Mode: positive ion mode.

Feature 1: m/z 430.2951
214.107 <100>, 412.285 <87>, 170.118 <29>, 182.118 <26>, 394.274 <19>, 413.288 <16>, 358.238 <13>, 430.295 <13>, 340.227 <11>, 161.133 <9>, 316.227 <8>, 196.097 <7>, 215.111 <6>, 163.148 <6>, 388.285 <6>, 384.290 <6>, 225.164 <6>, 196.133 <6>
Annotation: Level 2: C26H39NO4 | [M+H]+ | CCC(C)c1c(O)c(C(=O)C2C3C(C)CC(C)CC3C=CC2C2(C)OC2C)c(O)n1C. RT = 12.1 min.
Peaks:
- m/z 430.295 precursor
- m/z 412.285 C26H38NO3+ (H2O lost)
- m/z 394.274 C26H36NO2+ (2 H2O lost)
- m/z 388.285 C24H38NO3+ (C2H2O lost)
- m/z 384.290 C25H38NO2+ (CH2O2 lost)
- m/z 358.238 C22H32NO3+ from *C1C=CC2CC(C)CC(C)C2C1C(=O)c1c(O)c(C(C)CC)n(C)c1O
- m/z 340.227 C22H30NO2+ (C4H10O2 lost)
- m/z 316.227 C20H30NO2+
- m/z 225.164 C17H21+
- m/z 214.107 C10H16NO4+
- m/z 196.133 C11H18NO2+
- m/z 196.097 C10H14NO3+ from *C(=O)c1c(O)c(C(C)CC)n(C)c1O
- m/z 182.118 C10H16NO2+
- m/z 170.118 C9H16NO2+ from *c1c(O)c(C(C)CC)n(C)c1O
- m/z 163.148 C12H19+
- m/z 161.133 C12H17+

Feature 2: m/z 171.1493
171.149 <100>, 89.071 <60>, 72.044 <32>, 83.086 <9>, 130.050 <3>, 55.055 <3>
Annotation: Ion C9H19N2O+, likely [M+H]+ of C9H18N2O; structure open. RT = 12.1 min.
Peaks:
- m/z 171.149 precursor
- m/z 89.071 C3H9N2O+ (C6H10 lost)
- m/z 83.086 C6H11+ (C3H8N2O lost)
- m/z 72.044 C3H6NO+ (C6H13N lost)
- m/z 55.055 C4H7+
Candidates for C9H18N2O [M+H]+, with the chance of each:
- 3-Cyclohexyl-1,1-dimethylurea, CN(C)C(=O)NC1CCCCC1 (0.14)
- something else (0.86)

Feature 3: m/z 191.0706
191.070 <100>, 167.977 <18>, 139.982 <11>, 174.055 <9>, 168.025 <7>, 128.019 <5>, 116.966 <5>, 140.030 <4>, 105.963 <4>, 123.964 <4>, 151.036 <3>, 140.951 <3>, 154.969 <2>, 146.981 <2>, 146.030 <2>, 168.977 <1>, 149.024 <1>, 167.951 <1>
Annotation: Unknown. RT = 12.2 min

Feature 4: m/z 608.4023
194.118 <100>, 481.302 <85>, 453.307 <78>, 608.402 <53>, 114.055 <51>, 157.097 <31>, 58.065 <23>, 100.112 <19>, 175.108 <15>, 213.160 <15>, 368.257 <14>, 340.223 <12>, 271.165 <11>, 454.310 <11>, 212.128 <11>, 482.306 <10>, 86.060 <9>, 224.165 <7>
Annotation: Ion C31H54N5O7+, likely [M+H]+ of C31H53N5O7; structure open. Likely class: Peptidomimetics. RT = 12.3 min.
Peaks:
- m/z 608.402 precursor
- m/z 481.302 C24H41N4O6+
- m/z 453.307 C23H41N4O5+
- m/z 340.223 C17H30N3O4+
- m/z 271.165 C13H23N2O4+
- m/z 224.165 C13H22NO2+
- m/z 213.160 C11H21N2O2+
- m/z 212.128 C11H18NO3+
- m/z 194.118 C11H16NO2+
- m/z 175.108 C7H15N2O3+
- m/z 157.097 C7H13N2O2+
- m/z 114.055 C5H8NO2+
- m/z 100.112 C6H14N+
- m/z 86.060 C4H8NO+
- m/z 58.065 C3H8N+
Candidates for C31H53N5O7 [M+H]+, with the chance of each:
- CCC(C)C1NC(=O)C2CCCN2C(=O)C(C(C)CC)OC(=O)CCNC(=O)C(C)N(C)C(=O)C(C(C)CC)N(C)C1=O (0.07)
- CCC(C)C1N=C(O)C2CCCN2C(=O)C(CC(C)C)OC(=O)CCN=C(O)C(C)N(C)C(=O)C(C(C)CC)N(C)C1=O (0.06)
- something else (0.87)

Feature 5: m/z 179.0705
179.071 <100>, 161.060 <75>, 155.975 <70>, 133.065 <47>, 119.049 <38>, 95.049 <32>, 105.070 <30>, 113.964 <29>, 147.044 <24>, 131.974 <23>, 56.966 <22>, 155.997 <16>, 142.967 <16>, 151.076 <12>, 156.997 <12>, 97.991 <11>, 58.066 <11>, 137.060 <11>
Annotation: Ion formula C10H11O3+; adduct and structure open. RT = 12.5 min.
Peaks:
- m/z 179.071 precursor
- m/z 161.060 C10H9O2+ (H2O lost)
- m/z 151.076 C9H11O2+ (CO lost)
- m/z 147.044 C9H7O2+ (CH4O lost)
- m/z 137.060 C8H9O2+ (C2H2O lost)
- m/z 133.065 C9H9O+ (CH2O2 lost)
- m/z 119.049 C8H7O+ (C2H4O2 lost)
- m/z 105.070 C8H9+ (C2H2O3 lost)
- m/z 95.049 C6H7O+ (C4H4O2 lost)
Candidates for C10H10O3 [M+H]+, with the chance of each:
- Coniferyl aldehyde, COc1cc(C=CC=O)ccc1O (0.26)
- 3-(3-hydroxy-4-methoxyphenyl)prop-2-enal, COc1ccc(C=CC=O)cc1O (0.08)
- 3-(3-hydroxy-2-methoxyphenyl)prop-2-enal, COc1c(O)cccc1C=CC=O (0.07)
- something else (0.59)

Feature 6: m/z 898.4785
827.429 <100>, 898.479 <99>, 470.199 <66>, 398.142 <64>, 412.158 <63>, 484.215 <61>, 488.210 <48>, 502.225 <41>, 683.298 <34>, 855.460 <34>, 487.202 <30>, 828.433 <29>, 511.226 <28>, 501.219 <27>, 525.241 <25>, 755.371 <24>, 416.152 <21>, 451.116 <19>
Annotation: No annotation. RT = 12.1 min

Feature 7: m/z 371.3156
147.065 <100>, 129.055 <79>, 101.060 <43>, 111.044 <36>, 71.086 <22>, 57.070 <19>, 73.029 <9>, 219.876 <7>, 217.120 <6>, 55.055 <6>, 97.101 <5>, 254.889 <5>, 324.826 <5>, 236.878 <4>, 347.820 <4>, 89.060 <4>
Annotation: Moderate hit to Di(2-ethylhexyl) adipate, CCCCC(CC)COC(=O)CCCCC(=O)OCC(CC)CCCC; C22H42O4 as [M+H]+. The formula is firmer than the structure. (Fatty Acyls). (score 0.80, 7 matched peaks). RT = 12.4 min.
Peaks:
- m/z 147.065 C6H11O4+
- m/z 129.055 C6H9O3+
- m/z 111.044 C6H7O2+
- m/z 101.060 C5H9O2+
- m/z 71.086 C5H11+
- m/z 57.070 C4H9+
- m/z 55.055 C4H7+

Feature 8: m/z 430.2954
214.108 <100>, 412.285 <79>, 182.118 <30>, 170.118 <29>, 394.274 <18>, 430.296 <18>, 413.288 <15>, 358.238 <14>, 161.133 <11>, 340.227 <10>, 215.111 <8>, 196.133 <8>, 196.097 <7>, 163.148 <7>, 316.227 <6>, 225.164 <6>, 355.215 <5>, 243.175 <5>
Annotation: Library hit: CCC(C)c1c(O)c(C(=O)C2C3C(C)CC(C)CC3C=CC2C2(C)OC2C)c(O)n1C; C26H39NO4; [M+H]+. Isomers are not excluded. RT = 12.2 min.
Peaks:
- m/z 430.296 precursor
- m/z 412.285 C26H38NO3+ (H2O lost)
- m/z 394.274 C26H36NO2+ (2 H2O lost)
- m/z 358.238 C22H32NO3+ from *C1C=CC2CC(C)CC(C)C2C1C(=O)c1c(O)c(C(C)CC)n(C)c1O
- m/z 340.227 C22H30NO2+ (C4H10O2 lost)
- m/z 316.227 C20H30NO2+
- m/z 243.175 C17H23O+
- m/z 225.164 C17H21+
- m/z 214.108 C10H16NO4+
- m/z 196.133 C11H18NO2+
- m/z 196.097 C10H14NO3+ from *C(=O)c1c(O)c(C(C)CC)n(C)c1O
- m/z 182.118 C10H16NO2+
- m/z 170.118 C9H16NO2+ from *c1c(O)c(C(C)CC)n(C)c1O
- m/z 163.148 C12H19+
- m/z 161.133 C12H17+

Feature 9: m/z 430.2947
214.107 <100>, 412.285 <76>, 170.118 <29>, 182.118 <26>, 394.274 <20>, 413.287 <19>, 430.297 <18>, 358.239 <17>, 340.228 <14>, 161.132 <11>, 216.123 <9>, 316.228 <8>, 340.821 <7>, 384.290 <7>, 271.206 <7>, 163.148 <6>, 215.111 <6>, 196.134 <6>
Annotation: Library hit: CCC(C)c1c(O)c(C(=O)C2C3C(C)CC(C)CC3C=CC2C2(C)OC2C)c(O)n1C; C26H39NO4; [M+H]+. RT = 12.5 min.
Peaks:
- m/z 430.297 precursor
- m/z 412.285 C26H38NO3+ (H2O lost)
- m/z 394.274 C26H36NO2+ (2 H2O lost)
- m/z 384.290 C25H38NO2+ (CH2O2 lost)
- m/z 358.239 C22H32NO3+ from *C1C=CC2CC(C)CC(C)C2C1C(=O)c1c(O)c(C(C)CC)n(C)c1O
- m/z 340.228 C22H30NO2+ (C4H10O2 lost)
- m/z 316.228 C20H30NO2+
- m/z 214.107 C10H16NO4+
- m/z 196.134 C11H18NO2+
- m/z 182.118 C10H16NO2+
- m/z 170.118 C9H16NO2+ from *c1c(O)c(C(C)CC)n(C)c1O
- m/z 163.148 C12H19+
- m/z 161.132 C12H17+

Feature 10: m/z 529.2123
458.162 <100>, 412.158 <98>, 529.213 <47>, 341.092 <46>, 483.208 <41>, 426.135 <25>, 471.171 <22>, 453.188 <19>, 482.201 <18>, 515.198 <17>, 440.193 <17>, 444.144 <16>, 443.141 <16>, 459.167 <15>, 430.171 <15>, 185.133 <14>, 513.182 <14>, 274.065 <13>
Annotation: No confident match or formula. RT = 12.1 min

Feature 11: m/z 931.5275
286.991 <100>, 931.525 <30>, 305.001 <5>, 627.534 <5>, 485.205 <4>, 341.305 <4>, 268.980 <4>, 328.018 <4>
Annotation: Unknown. RT = 12.1 min

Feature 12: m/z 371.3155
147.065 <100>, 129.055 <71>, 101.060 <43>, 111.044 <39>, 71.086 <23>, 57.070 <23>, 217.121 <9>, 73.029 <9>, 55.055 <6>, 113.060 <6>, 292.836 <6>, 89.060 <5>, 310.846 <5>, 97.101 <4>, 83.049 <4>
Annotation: Formula C22H42O4, ion [M+H]+. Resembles Di(2-ethylhexyl) adipate (C(CCC(=O)OCC(CC)CCCC)CC(=O)OCC(CC)CCCC) but not peak for peak; possibly an isomer. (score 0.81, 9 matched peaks). RT = 12.2 min.
Peaks:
- m/z 147.065 C6H11O4+
- m/z 129.055 C6H9O3+
- m/z 111.044 C6H7O2+
- m/z 101.060 C5H9O2+
- m/z 71.086 C5H11+
- m/z 57.070 C4H9+
- m/z 55.055 C4H7+

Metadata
MS platform: Q Exactive
Run type: pooled QC
Method: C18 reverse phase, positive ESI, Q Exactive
Study: Chemical and Genetic Fungal Diversity
